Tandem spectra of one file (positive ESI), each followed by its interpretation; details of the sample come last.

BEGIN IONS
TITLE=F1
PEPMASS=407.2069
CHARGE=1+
81.0699 27 C6H9+
107.0856 28 C8H11+
119.0852 39 C9H11+
123.0804 30 C8H11O+
147.1168 34 C11H15+
157.1012 37 C12H13+
159.1170 28 C12H15+
171.1170 45 C13H15+
185.1323 40 C14H17+
187.1117 29 C13H15O+
199.1117 43 C14H15O+
209.1328 32 C16H17+
211.1113 26 C15H15O+
213.1275 31 C15H17O+
227.1433 29 C16H19O+
237.1269 26
251.1436 34
255.1382 49 C17H19O2+
269.1535 58 C18H21O2+
283.1330 39
283.1693 47 C19H23O2+
287.1278 29 C17H19O4+
287.1635 27 C18H23O3+
297.1483 54 C19H21O3+
301.1429 32 C18H21O4+
301.1799 36 C19H25O3+
311.1631 43 C20H23O3+ loss of C2H8O4
315.1217 30
315.1584 45 C19H23O4+ loss of C3H8O3
329.1743 75 C20H25O4+ loss of C2H6O3
347.1864 29 C20H27O5+ loss of C2H4O2
357.1703 43 C21H25O5+ loss of CH6O2
371.1844 32 C22H27O5+ loss of 2 H2O
375.1812 36 C21H27O6+ loss of CH4O
389.1947 61 C22H29O6+ loss of H2O
407.2055 100 precursor
END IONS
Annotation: Composition C22H31O7+; not identified further. RT = 8.5 min

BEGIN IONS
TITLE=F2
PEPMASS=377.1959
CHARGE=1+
95.0855 39 C7H11+
107.0856 17 C8H11+
119.0857 21 C9H11+
133.1011 20 C10H13+
145.1013 17 C11H13+
157.1012 16 C12H13+
159.1163 21 C12H15+
169.1016 17 C13H13+
171.1166 20 C13H15+
197.1319 20 C15H17+
199.1118 16 C14H15O+
211.1114 23 C15H15O+
215.1068 18 C14H15O2+
225.1278 18 C16H17O+
229.1223 18 C15H17O2+
239.1064 17
239.1435 17 C17H19O+
243.1375 19 C16H19O2+
257.1183 22 C16H17O3+
257.1527 26 C17H21O2+
267.1379 17 C18H19O2+
271.1324 19 C17H19O3+
271.1685 28 C18H23O2+
281.1535 23 C19H21O2+ loss of C2H8O4
285.1482 30 C18H21O3+ loss of C3H8O3
299.1641 49 C19H23O3+ loss of C2H6O3
303.1579 17 C18H23O4+ loss of C3H6O2
313.1807 17 C20H25O3+ loss of CH2O2 + H2O
317.1377 23 C18H21O5+ loss of C3H8O
317.1748 28 C19H25O4+ loss of C2H4O2
327.1585 35 C20H23O4+ loss of CH6O2
331.1911 29 C20H27O4+ loss of CH2O2
345.1318 16
345.1703 38 C20H25O5+ loss of CH4O
359.1860 46 C21H27O5+ loss of H2O
377.1956 100 precursor
END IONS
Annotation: C21H29O6+; most likely C21H28O6 as [M+H]+. No structure assigned. RT = 8.5 min

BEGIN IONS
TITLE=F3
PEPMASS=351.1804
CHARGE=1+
83.0493 35 C5H7O+
119.0855 55 C9H11+
121.1011 28 C9H13+
133.1012 32 C10H13+
135.0802 30 C9H11O+
145.1012 38 C11H13+
157.1015 36 C12H13+
159.0806 29 C11H11O+
159.1167 46 C12H15+
161.0961 29 C11H13O+
161.1326 100 C12H17+
171.1170 47 C13H15+
173.1324 41 C13H17+
185.0967 31 C13H13O+
185.1323 33 C14H17+
199.1114 30 C14H15O+
201.1270 37 C14H17O+
213.1277 34 C15H17O+
217.1227 33 C14H17O2+
227.1432 36 C16H19O+
231.1380 39 C15H19O2+
241.1227 30 C16H17O2+
245.1152 33
245.1532 45 C16H21O2+
255.1378 31 C17H19O2+ loss of C2H8O4
259.1321 43 C16H19O3+ loss of C3H8O3
273.1485 80 C17H21O3+ loss of C2H6O3
273.1841 42 C18H25O2+ loss of CH2O4
287.1641 41 C18H23O3+ loss of CH2O2 + H2O
291.1587 52 C17H23O4+ loss of C2H4O2
301.1429 40 C18H21O4+ loss of CH6O2
305.1743 34 C18H25O4+ loss of CH2O2
305.2107 44
319.1533 50 C18H23O5+ loss of CH4O
333.1690 54 C19H25O5+ loss of H2O
351.1804 70 precursor
END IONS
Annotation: Composition C19H27O6+; not identified further. RT = 8.6 min

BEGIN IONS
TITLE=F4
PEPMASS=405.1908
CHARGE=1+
93.0699 13 C7H9+
95.0856 13 C7H11+
105.0701 12 C8H9+
107.0854 16 C8H11+
119.0857 12 C9H11+
121.1012 12 C9H13+
133.1012 14 C10H13+
143.0855 12 C11H11+
169.1015 12 C13H13+
183.1174 14 C14H15+
185.1325 12 C14H17+
199.1115 14 C14H15O+
211.1116 12 C15H15O+
215.1072 14 C14H15O2+
225.1275 13 C16H17O+
227.1429 12 C16H19O+
239.1430 14 C17H19O+
243.1378 12 C16H19O2+
253.1225 14 C17H17O2+
253.1578 12 C18H21O+
257.1534 12 C17H21O2+
267.1379 26 C18H19O2+
281.1539 15 C19H21O2+
295.1330 12 C19H19O3+
299.1638 14 C19H23O3+
309.1841 13 C21H25O2+ loss of CH4O5
313.1428 17 C19H21O4+ loss of C3H8O3
327.1581 21 C20H23O4+ loss of C2H6O3
327.1959 13 C21H27O3+ loss of CH2O4
345.1706 17 C20H25O5+ loss of C2H4O2
355.1902 13
369.2071 12
373.1642 17 C21H25O6+ loss of CH4O
387.1717 19
387.2163 16
405.1895 100 precursor
END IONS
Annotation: Composition C22H29O7+; not identified further. RT = 8.6 min

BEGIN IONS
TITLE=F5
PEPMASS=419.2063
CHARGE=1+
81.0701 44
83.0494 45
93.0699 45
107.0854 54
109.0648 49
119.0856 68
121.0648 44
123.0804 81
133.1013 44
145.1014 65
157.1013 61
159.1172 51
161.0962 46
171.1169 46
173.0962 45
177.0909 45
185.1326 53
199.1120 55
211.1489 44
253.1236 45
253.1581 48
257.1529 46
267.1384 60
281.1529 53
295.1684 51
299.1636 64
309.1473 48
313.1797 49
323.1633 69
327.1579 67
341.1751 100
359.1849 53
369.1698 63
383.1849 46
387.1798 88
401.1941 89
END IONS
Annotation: No annotation. RT = 8.6 min

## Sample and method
Source given for the study: environmental samples
MS platform: Q Exactive
Extract: solid phase extraction (PPL), methanol
Method: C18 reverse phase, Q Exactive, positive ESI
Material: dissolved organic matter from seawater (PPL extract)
Title: Lab ETNP 2017 and 2018
MassIVE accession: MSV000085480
